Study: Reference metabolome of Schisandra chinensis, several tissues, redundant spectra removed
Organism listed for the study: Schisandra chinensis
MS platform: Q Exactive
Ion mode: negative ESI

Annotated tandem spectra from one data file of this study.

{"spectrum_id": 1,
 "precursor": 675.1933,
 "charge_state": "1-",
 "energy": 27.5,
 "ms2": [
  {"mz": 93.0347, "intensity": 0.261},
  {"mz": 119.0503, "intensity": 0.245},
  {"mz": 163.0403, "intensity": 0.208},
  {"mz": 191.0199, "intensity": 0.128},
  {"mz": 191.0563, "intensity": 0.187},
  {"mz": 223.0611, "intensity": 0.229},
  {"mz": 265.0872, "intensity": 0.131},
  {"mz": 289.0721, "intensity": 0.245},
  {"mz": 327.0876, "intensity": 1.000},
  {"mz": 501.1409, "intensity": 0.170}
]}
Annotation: Ion C32H35O16-, likely [M-H]- of C32H36O16; structure open.
Fragment ions: 501.1409 = C25H25O11-; 327.0876 = C18H15O6-; 289.0721 = C15H13O6-; 265.0872 = C17H13O3-; 223.0611 = C11H11O5-; 191.0563 = C7H11O6-; 191.0199 = C6H7O7-; 163.0403 = C9H7O3-; 119.0503 = C8H7O-; 93.0347 = C6H5O-
Chance of each structure for C32H36O16 [M-H]-: O=C(OC1CC(O)(C(=O)O)CC(O)C1O)C1C(c2ccc(O)cc2)C(C(=O)OC2CC(O)(C(=O)O)CC(O)C2O)C1c1ccc(O)cc1 (in silico), p=0.15; none of these, p=0.85

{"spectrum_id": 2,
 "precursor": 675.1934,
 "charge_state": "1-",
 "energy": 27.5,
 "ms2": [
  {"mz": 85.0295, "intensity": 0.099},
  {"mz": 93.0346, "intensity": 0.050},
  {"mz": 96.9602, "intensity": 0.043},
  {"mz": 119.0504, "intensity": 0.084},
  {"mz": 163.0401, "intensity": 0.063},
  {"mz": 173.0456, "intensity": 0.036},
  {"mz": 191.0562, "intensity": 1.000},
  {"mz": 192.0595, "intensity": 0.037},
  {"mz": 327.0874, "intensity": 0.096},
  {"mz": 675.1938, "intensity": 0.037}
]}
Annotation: Ion C32H35O16-, likely [M-H]- of C32H36O16; structure open.
Fragment ions: 675.1938 = C32H35O16- (precursor); 327.0874 = C18H15O6-; 191.0562 = C7H11O6-; 163.0401 = C9H7O3-; 119.0504 = C8H7O-; 93.0346 = C6H5O-; 85.0295 = C4H5O2-
Chance of each structure for C32H36O16 [M-H]-: O=C(OC1CC(O)(C(=O)O)CC(O)C1O)C1C(c2ccc(O)cc2)C(C(=O)OC2CC(O)(C(=O)O)CC(O)C2O)C1c1ccc(O)cc1 (in silico), p=0.15; none of these, p=0.85

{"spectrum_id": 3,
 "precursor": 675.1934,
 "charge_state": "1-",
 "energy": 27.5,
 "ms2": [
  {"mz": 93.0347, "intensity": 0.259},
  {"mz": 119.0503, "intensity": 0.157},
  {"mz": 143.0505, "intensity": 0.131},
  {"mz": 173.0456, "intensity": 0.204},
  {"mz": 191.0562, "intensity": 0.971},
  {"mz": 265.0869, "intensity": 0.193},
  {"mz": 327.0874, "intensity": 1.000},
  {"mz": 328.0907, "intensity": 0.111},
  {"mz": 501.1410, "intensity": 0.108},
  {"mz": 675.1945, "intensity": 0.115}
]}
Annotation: Ion C32H35O16-, likely [M-H]- of C32H36O16; structure open.
Fragment ions: 675.1945 = C32H35O16- (precursor); 501.1410 = C25H25O11-; 327.0874 = C18H15O6-; 265.0869 = C17H13O3-; 191.0562 = C7H11O6-; 173.0456 = C7H9O5-; 143.0505 = C10H7O-; 119.0503 = C8H7O-; 93.0347 = C6H5O-
Chance of each structure for C32H36O16 [M-H]-: O=C(OC1CC(O)(C(=O)O)CC(O)C1O)C1C(c2ccc(O)cc2)C(C(=O)OC2CC(O)(C(=O)O)CC(O)C2O)C1c1ccc(O)cc1 (in silico), p=0.20; none of these, p=0.80

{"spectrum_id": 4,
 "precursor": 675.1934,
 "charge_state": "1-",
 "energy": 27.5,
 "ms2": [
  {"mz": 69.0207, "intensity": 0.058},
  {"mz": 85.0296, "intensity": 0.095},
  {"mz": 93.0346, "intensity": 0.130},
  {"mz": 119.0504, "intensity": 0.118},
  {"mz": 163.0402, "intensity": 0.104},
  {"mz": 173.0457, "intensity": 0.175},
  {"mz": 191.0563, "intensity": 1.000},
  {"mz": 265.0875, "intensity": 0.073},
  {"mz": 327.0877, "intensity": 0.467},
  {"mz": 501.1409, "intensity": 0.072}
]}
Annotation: Ion C32H35O16-, likely [M-H]- of C32H36O16; structure open.
Fragment ions: 501.1409 = C25H25O11-; 327.0877 = C18H15O6-; 265.0875 = C17H13O3-; 191.0563 = C7H11O6-; 173.0457 = C7H9O5-; 163.0402 = C9H7O3-; 119.0504 = C8H7O-; 93.0346 = C6H5O-; 85.0296 = C4H5O2-
Chance of each structure for C32H36O16 [M-H]-: O=C(OC1CC(O)(C(=O)O)CC(O)C1O)C1C(c2ccc(O)cc2)C(C(=O)OC2CC(O)(C(=O)O)CC(O)C2O)C1c1ccc(O)cc1 (in silico), p=0.20; none of these, p=0.80

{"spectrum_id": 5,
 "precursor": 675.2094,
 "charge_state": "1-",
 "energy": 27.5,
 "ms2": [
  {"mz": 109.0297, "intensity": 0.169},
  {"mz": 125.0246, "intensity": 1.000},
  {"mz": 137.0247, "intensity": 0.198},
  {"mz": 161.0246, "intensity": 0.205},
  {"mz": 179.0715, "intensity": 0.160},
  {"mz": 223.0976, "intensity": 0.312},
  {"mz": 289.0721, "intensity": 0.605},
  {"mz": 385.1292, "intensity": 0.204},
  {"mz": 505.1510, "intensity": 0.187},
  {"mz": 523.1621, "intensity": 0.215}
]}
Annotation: The ion is C36H35O13-.
Fragment ions: 523.1621 = C28H27O10-; 505.1510 = C28H25O9-; 385.1292 = C21H21O7-; 289.0721 = C15H13O6-; 223.0976 = C12H15O4-; 179.0715 = C10H11O3-; 161.0246 = C9H5O3-; 137.0247 = C7H5O3-; 125.0246 = C6H5O3-; 109.0297 = C6H5O2-

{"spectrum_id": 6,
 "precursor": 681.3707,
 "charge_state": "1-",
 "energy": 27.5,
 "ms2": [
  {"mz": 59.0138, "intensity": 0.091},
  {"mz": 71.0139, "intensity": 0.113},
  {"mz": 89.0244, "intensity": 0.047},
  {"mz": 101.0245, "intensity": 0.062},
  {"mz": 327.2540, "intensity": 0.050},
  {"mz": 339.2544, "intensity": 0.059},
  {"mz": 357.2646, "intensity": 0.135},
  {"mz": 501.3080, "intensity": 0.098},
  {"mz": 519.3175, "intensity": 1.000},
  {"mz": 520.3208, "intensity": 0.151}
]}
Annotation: Ion C32H57O15-, likely [M-H]- of C32H58O15; structure open.
Fragment ions: 519.3175 = C26H47O10-; 501.3080 = C26H45O9-; 357.2646 = C20H37O5-; 339.2544 = C20H35O4-; 327.2540 = C19H35O4-; 101.0245 = C4H5O3-; 89.0244 = C3H5O3-; 71.0139 = C3H3O2-; 59.0138 = C2H3O2-

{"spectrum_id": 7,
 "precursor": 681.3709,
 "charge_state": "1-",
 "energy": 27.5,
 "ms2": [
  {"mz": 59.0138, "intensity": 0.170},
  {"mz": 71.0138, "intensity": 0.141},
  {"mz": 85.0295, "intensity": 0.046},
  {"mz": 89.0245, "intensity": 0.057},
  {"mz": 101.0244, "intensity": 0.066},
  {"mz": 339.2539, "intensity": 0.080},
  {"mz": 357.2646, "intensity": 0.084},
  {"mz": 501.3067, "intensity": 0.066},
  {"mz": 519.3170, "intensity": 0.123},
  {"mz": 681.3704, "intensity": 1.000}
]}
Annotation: Ion C32H57O15-, likely [M-H]- of C32H58O15; structure open.
Fragment ions: 681.3704 = C32H57O15- (precursor); 519.3170 = C26H47O10-; 501.3067 = C26H45O9-; 357.2646 = C20H37O5-; 339.2539 = C20H35O4-; 101.0244 = C4H5O3-; 89.0245 = C3H5O3-; 85.0295 = C4H5O2-; 71.0138 = C3H3O2-; 59.0138 = C2H3O2-

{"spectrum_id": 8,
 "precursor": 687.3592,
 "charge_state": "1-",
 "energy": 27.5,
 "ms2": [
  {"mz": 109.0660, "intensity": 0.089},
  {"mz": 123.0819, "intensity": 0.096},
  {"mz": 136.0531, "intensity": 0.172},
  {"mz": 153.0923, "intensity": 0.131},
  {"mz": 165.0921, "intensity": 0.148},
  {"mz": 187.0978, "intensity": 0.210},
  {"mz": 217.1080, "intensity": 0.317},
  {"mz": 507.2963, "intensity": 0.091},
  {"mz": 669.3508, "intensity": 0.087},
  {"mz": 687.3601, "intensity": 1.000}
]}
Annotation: The ion is C34H55O14-.
Fragment ions: 687.3601 = C34H55O14- (precursor); 669.3508 = C34H53O13- loss of H2O; 507.2963 = C28H43O8-; 217.1080 = C10H17O5-; 187.0978 = C9H15O4-; 165.0921 = C10H13O2-; 153.0923 = C9H13O2-; 136.0531 = C8H8O2-•; 123.0819 = C8H11O-; 109.0660 = C7H9O-

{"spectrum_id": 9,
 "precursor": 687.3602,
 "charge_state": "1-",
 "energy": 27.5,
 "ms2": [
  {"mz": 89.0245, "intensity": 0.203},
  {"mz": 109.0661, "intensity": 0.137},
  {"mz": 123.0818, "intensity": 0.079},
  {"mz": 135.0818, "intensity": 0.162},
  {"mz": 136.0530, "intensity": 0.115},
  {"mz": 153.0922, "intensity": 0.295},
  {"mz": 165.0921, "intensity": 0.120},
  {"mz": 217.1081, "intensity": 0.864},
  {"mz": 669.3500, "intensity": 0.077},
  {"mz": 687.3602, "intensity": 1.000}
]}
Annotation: The ion is C34H55O14-.
Fragment ions: 687.3602 = C34H55O14- (precursor); 669.3500 = C34H53O13- loss of H2O; 217.1081 = C10H17O5-; 165.0921 = C10H13O2-; 153.0922 = C9H13O2-; 136.0530 = C8H8O2-•; 135.0818 = C9H11O-; 123.0818 = C8H11O-; 109.0661 = C7H9O-; 89.0245 = C3H5O3-

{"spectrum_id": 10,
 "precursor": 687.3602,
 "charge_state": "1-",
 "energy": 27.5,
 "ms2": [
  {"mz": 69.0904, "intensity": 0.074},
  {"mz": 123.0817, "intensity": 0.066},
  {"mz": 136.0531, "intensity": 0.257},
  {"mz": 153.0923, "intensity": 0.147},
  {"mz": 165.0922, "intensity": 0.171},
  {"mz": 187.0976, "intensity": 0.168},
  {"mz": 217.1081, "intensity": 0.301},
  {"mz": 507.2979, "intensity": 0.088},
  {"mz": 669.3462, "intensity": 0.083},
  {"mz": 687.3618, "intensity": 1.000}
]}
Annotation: The ion is C34H55O14-.
Fragment ions: 687.3618 = C34H55O14- (precursor); 507.2979 = C28H43O8-; 217.1081 = C10H17O5-; 187.0976 = C9H15O4-; 165.0922 = C10H13O2-; 153.0923 = C9H13O2-; 136.0531 = C8H8O2-•; 123.0817 = C8H11O-

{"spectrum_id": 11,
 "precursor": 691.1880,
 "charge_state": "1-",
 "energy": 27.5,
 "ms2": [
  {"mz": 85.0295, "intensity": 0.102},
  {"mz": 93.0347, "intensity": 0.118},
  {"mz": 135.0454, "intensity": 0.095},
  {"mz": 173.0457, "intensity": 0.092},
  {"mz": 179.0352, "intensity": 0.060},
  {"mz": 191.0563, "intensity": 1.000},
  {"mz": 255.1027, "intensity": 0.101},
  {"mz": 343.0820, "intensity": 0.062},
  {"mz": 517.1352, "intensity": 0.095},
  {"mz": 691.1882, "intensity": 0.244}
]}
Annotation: Ion C32H35O17-, likely [M-H]- of C32H36O17; structure open.
Fragment ions: 691.1882 = C32H35O17- (precursor); 517.1352 = C25H25O12-; 343.0820 = C18H15O7-; 255.1027 = C16H15O3-; 191.0563 = C7H11O6-; 179.0352 = C9H7O4-; 173.0457 = C7H9O5-; 135.0454 = C8H7O2-; 93.0347 = C6H5O-; 85.0295 = C4H5O2-

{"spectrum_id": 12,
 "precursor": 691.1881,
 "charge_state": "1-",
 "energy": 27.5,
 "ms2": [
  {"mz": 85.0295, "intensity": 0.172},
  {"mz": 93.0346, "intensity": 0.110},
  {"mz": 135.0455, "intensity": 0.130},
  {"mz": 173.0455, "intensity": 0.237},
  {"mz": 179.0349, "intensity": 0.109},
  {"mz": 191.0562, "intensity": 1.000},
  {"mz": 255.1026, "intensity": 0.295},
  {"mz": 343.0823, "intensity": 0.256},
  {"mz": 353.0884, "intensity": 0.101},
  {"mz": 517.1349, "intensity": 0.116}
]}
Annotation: Ion C32H35O17-, likely [M-H]- of C32H36O17; structure open.
Fragment ions: 517.1349 = C25H25O12-; 353.0884 = C16H17O9-; 343.0823 = C18H15O7-; 255.1026 = C16H15O3-; 191.0562 = C7H11O6-; 179.0349 = C9H7O4-; 173.0455 = C7H9O5-; 135.0455 = C8H7O2-; 93.0346 = C6H5O-; 85.0295 = C4H5O2-

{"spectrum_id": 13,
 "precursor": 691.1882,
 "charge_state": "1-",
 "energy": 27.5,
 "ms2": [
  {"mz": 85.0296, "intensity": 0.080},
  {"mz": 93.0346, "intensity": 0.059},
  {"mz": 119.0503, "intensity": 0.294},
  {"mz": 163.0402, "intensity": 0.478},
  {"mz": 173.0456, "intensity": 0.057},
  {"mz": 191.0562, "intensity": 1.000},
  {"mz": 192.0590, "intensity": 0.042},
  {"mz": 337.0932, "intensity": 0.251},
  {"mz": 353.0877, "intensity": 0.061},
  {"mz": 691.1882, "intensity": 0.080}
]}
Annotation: Ion C32H35O17-, likely [M-H]- of C32H36O17; structure open.
Fragment ions: 691.1882 = C32H35O17- (precursor); 353.0877 = C16H17O9-; 337.0932 = C16H17O8-; 191.0562 = C7H11O6-; 173.0456 = C7H9O5-; 163.0402 = C9H7O3-; 119.0503 = C8H7O-; 93.0346 = C6H5O-; 85.0296 = C4H5O2-

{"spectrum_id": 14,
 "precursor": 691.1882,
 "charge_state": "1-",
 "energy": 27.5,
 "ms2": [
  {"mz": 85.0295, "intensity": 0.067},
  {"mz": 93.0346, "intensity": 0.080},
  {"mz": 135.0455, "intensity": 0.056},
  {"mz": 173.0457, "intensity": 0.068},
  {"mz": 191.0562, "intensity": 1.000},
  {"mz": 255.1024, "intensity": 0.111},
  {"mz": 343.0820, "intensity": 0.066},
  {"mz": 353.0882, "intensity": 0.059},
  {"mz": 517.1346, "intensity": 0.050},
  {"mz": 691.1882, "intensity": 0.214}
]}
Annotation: Ion C32H35O17-, likely [M-H]- of C32H36O17; structure open.
Fragment ions: 691.1882 = C32H35O17- (precursor); 517.1346 = C25H25O12-; 353.0882 = C16H17O9-; 343.0820 = C18H15O7-; 255.1024 = C16H15O3-; 191.0562 = C7H11O6-; 173.0457 = C7H9O5-; 135.0455 = C8H7O2-; 93.0346 = C6H5O-; 85.0295 = C4H5O2-

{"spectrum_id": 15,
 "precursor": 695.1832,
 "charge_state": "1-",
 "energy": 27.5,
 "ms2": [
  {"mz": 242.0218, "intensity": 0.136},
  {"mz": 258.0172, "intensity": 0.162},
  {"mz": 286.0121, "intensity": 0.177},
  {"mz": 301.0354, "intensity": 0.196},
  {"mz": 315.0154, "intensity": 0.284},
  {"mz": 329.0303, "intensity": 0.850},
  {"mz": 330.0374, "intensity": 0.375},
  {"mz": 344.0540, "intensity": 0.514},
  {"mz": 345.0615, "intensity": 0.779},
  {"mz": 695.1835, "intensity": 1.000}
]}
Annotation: Ion C31H35O18-, likely [M-H]- of C31H36O18; structure open.
Fragment ions: 695.1835 = C31H35O18- (precursor); 345.0615 = C17H13O8-; 344.0540 = C17H12O8-•; 329.0303 = C16H9O8-; 301.0354 = C15H9O7-

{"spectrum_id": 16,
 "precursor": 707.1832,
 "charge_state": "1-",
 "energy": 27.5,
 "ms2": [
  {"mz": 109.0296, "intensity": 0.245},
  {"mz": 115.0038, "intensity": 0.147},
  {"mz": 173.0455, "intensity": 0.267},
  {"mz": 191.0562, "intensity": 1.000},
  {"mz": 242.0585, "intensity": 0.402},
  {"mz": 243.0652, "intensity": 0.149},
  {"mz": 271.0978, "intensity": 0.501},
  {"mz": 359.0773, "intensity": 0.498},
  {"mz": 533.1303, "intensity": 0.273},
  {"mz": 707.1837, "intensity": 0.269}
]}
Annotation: Ion C32H35O18-, likely [M-H]- of C32H36O18; structure open.
Fragment ions: 707.1837 = C32H35O18- (precursor); 533.1303 = C25H25O13-; 359.0773 = C18H15O8-; 271.0978 = C16H15O4-; 242.0585 = C14H10O4-•; 191.0562 = C7H11O6-; 173.0455 = C7H9O5-; 115.0038 = C4H3O4-; 109.0296 = C6H5O2-
Chance of each structure for C32H36O18 [M-H]-: O=C(OC1CC(O)(C(=O)O)CC(O)C1O)C1C(C(=O)OC2CC(O)(C(=O)O)CC(O)C2O)C(c2ccc(O)c(O)c2)C1c1ccc(O)c(O)c1, p=0.11; O=C(OC1CC(O)(C(=O)O)CC(O)C1O)C1C(c2ccc(O)c(O)c2)C(C(=O)OC2CC(O)(C(=O)O)CC(O)C2O)C1c1ccc(O)c(O)c1 (in silico), p=0.03; none of these, p=0.86

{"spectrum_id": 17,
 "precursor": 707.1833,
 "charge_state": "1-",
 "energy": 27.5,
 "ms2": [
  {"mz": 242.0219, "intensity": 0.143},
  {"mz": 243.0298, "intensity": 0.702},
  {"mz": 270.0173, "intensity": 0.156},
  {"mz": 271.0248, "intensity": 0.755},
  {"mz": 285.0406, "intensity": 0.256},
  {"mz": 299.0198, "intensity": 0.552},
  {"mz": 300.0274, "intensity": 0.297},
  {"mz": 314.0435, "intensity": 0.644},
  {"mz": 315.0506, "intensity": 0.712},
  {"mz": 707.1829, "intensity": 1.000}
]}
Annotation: Ion C32H35O18-, likely [M-H]- of C32H36O18; structure open.
Fragment ions: 707.1829 = C32H35O18- (precursor); 315.0506 = C16H11O7-; 314.0435 = C16H10O7-•; 300.0274 = C15H8O7-•; 285.0406 = C15H9O6-; 243.0298 = C13H7O5-

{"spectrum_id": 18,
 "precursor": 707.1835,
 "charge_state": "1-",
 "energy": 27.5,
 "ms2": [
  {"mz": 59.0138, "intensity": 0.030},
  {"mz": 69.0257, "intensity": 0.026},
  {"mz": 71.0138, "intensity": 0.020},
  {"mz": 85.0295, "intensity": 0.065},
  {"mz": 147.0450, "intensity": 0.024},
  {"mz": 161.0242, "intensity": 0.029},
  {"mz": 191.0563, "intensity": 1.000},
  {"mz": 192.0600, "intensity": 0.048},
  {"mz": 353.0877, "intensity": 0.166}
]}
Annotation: The ion is C32H35O18-.
Fragment ions: 353.0877 = C16H17O9-; 191.0563 = C7H11O6-; 85.0295 = C4H5O2-
Chance of each structure for C16H18O9 [2M-H]-: Chlorogenic Acid, O=C(C=Cc1ccc(O)c(O)c1)OC1CC(O)(C(=O)O)CC(O)C1O, p=0.30; none of these, p=0.70

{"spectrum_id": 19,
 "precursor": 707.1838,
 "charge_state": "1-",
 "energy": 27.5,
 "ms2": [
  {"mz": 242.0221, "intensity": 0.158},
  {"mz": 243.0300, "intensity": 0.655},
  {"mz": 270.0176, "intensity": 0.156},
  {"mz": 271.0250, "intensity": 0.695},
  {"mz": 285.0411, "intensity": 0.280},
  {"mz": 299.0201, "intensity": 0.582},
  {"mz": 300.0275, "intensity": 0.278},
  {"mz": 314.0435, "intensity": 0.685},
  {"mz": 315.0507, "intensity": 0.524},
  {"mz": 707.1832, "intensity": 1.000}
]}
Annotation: Ion C32H35O18-, likely [M-H]- of C32H36O18; structure open. Likely class: Flavonoids.
Fragment ions: 707.1832 = C32H35O18- (precursor); 315.0507 = C16H11O7-; 314.0435 = C16H10O7-•; 300.0275 = C15H8O7-•; 285.0411 = C15H9O6-; 243.0300 = C13H7O5-

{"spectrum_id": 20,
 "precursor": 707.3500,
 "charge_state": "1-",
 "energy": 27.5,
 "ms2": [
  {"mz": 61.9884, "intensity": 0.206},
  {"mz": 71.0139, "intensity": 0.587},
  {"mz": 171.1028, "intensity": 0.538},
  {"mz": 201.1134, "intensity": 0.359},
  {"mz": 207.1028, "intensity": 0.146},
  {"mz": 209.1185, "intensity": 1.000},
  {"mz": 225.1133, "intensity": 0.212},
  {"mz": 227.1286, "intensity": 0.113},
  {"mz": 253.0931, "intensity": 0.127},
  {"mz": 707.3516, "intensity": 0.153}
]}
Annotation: The ion is C33H55O16-.
Fragment ions: 707.3516 = C33H55O16- (precursor); 253.0931 = C9H17O8-; 227.1286 = C12H19O4-; 225.1133 = C12H17O4-; 209.1185 = C12H17O3-; 207.1028 = C12H15O3-; 201.1134 = C10H17O4-; 171.1028 = C9H15O3-; 71.0139 = C3H3O2-

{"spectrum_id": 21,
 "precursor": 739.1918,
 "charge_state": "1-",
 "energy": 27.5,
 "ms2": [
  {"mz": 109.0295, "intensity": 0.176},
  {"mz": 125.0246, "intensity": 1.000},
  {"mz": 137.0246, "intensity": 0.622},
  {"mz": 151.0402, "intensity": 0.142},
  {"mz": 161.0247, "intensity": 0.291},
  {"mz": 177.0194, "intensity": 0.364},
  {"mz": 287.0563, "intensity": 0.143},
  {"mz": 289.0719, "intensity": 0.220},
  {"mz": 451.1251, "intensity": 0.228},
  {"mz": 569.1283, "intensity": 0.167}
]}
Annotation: Ion C36H35O17-, likely [M-H]- of C36H36O17; structure open.
Fragment ions: 451.1251 = C21H23O11-; 289.0719 = C15H13O6-; 287.0563 = C15H11O6-; 177.0194 = C9H5O4-; 161.0247 = C9H5O3-; 151.0402 = C8H7O3-; 137.0246 = C7H5O3-; 125.0246 = C6H5O3-; 109.0295 = C6H5O2-

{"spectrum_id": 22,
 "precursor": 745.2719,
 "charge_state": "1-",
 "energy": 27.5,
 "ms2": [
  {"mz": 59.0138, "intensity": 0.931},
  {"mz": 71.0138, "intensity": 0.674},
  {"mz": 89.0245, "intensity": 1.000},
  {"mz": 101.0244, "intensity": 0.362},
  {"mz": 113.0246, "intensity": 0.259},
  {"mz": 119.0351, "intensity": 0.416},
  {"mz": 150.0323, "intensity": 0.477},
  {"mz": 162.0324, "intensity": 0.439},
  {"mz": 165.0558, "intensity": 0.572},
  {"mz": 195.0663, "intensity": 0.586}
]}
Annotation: Ion C37H45O16-, likely [M-H]- of C37H46O16; structure open.
Fragment ions: 195.0663 = C10H11O4-; 165.0558 = C9H9O3-; 162.0324 = C9H6O3-•; 150.0323 = C8H6O3-•; 119.0351 = C4H7O4-; 113.0246 = C5H5O3-; 101.0244 = C4H5O3-; 89.0245 = C3H5O3-; 71.0138 = C3H3O2-; 59.0138 = C2H3O2-

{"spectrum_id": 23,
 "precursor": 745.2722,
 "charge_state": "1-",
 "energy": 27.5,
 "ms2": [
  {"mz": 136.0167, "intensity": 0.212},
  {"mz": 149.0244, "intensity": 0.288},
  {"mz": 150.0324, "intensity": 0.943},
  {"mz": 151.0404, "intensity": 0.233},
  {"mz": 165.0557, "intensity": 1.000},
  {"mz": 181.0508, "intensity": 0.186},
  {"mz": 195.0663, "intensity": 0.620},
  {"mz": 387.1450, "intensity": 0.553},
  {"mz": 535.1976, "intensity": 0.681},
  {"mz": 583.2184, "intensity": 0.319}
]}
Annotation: Ion C37H45O16-, likely [M-H]- of C37H46O16; structure open.
Fragment ions: 583.2184 = C31H35O11-; 535.1976 = C30H31O9-; 387.1450 = C21H23O7-; 195.0663 = C10H11O4-; 181.0508 = C9H9O4-; 165.0557 = C9H9O3-; 151.0404 = C8H7O3-; 150.0324 = C8H6O3-•; 149.0244 = C8H5O3-; 136.0167 = C7H4O3-•

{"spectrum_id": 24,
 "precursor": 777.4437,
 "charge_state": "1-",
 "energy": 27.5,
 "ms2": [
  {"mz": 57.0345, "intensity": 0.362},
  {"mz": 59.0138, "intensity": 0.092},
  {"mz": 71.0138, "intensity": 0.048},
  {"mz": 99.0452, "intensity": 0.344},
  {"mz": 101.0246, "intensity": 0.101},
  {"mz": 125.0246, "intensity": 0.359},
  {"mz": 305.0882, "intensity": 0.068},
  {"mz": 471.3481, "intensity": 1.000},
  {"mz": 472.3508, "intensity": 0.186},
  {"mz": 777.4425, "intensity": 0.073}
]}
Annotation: Ion C42H65O13-, likely [M-H]- of C42H66O13; structure open.
Fragment ions: 777.4425 = C42H65O13- (precursor); 471.3481 = C30H47O4-; 305.0882 = C12H17O9-; 125.0246 = C6H5O3-; 101.0246 = C4H5O3-; 99.0452 = C5H7O2-; 71.0138 = C3H3O2-; 59.0138 = C2H3O2-; 57.0345 = C3H5O-

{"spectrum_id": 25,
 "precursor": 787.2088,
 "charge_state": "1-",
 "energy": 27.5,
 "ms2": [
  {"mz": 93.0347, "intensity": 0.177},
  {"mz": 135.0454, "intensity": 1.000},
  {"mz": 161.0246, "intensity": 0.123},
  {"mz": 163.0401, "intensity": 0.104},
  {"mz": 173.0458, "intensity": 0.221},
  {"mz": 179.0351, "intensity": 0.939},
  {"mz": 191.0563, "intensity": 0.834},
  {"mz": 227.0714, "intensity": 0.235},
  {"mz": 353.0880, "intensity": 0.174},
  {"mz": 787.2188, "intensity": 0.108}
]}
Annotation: Ion C37H39O19-, likely [M-H]- of C37H40O19; structure open.
Fragment ions: 787.2188 = C37H39O19- (precursor); 353.0880 = C16H17O9-; 227.0714 = C14H11O3-; 191.0563 = C7H11O6-; 179.0351 = C9H7O4-; 173.0458 = C7H9O5-; 163.0401 = C9H7O3-; 161.0246 = C9H5O3-; 135.0454 = C8H7O2-; 93.0347 = C6H5O-

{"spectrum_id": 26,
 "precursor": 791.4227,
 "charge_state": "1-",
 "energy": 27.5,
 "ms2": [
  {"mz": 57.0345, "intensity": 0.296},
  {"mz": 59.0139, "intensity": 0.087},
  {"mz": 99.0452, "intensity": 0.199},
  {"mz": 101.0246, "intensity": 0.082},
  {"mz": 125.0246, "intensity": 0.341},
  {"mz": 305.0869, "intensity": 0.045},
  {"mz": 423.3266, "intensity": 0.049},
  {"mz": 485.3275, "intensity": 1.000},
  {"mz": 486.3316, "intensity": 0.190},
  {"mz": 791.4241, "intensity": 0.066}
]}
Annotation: Ion C42H63O14-, likely [M-H]- of C42H64O14; structure open.
Fragment ions: 791.4241 = C42H63O14- (precursor); 485.3275 = C30H45O5-; 423.3266 = C29H43O2-; 125.0246 = C6H5O3-; 101.0246 = C4H5O3-; 99.0452 = C5H7O2-; 59.0139 = C2H3O2-; 57.0345 = C3H5O-

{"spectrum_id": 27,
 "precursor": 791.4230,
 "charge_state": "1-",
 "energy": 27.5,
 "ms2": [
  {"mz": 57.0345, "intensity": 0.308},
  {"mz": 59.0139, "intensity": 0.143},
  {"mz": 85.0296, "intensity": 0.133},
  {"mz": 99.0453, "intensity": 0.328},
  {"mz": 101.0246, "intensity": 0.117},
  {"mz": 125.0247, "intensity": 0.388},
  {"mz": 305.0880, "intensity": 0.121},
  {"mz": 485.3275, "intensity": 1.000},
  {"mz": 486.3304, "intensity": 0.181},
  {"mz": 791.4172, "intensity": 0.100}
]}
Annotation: Ion C42H63O14-, likely [M-H]- of C42H64O14; structure open. Likely class: Prenol lipids.
Fragment ions: 791.4172 = C42H63O14- (precursor); 485.3275 = C30H45O5-; 305.0880 = C12H17O9-; 125.0247 = C6H5O3-; 101.0246 = C4H5O3-; 99.0453 = C5H7O2-; 85.0296 = C4H5O2-; 59.0139 = C2H3O2-; 57.0345 = C3H5O-

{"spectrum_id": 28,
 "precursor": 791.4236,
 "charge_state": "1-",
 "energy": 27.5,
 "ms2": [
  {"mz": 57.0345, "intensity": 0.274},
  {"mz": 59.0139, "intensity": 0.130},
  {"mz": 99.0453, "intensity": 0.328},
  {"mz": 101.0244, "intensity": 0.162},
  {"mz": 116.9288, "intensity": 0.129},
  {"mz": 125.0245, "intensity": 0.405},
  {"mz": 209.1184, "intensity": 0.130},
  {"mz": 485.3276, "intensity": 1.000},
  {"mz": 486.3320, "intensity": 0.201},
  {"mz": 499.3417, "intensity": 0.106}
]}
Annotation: Ion C42H63O14-, likely [M-H]- of C42H64O14; structure open.
Fragment ions: 485.3276 = C30H45O5-; 209.1184 = C12H17O3-; 125.0245 = C6H5O3-; 101.0244 = C4H5O3-; 99.0453 = C5H7O2-; 59.0139 = C2H3O2-; 57.0345 = C3H5O-

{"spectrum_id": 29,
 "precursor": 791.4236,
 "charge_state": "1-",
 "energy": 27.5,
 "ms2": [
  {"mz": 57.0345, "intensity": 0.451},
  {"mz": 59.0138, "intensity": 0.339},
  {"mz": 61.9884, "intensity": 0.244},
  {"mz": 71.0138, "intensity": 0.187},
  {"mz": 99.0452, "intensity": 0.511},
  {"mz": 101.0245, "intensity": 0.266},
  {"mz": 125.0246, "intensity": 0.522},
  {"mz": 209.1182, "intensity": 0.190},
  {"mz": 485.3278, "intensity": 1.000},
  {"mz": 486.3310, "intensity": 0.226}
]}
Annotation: The ion is C42H63O14-.
Fragment ions: 485.3278 = C30H45O5-; 209.1182 = C12H17O3-; 125.0246 = C6H5O3-; 101.0245 = C4H5O3-; 99.0452 = C5H7O2-; 71.0138 = C3H3O2-; 59.0138 = C2H3O2-; 57.0345 = C3H5O-

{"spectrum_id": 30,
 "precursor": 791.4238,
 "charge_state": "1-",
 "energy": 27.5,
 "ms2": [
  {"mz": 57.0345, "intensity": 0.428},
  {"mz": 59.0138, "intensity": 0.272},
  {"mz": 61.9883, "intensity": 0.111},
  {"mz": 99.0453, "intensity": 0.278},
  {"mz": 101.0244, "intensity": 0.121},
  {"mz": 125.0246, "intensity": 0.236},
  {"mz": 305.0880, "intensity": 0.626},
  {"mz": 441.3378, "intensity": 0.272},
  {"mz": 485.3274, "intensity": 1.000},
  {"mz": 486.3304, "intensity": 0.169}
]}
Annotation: The ion is C42H63O14-. Likely class: Prenol lipids.
Fragment ions: 485.3274 = C30H45O5-; 441.3378 = C29H45O3-; 305.0880 = C12H17O9-; 125.0246 = C6H5O3-; 101.0244 = C4H5O3-; 99.0453 = C5H7O2-; 59.0138 = C2H3O2-; 57.0345 = C3H5O-
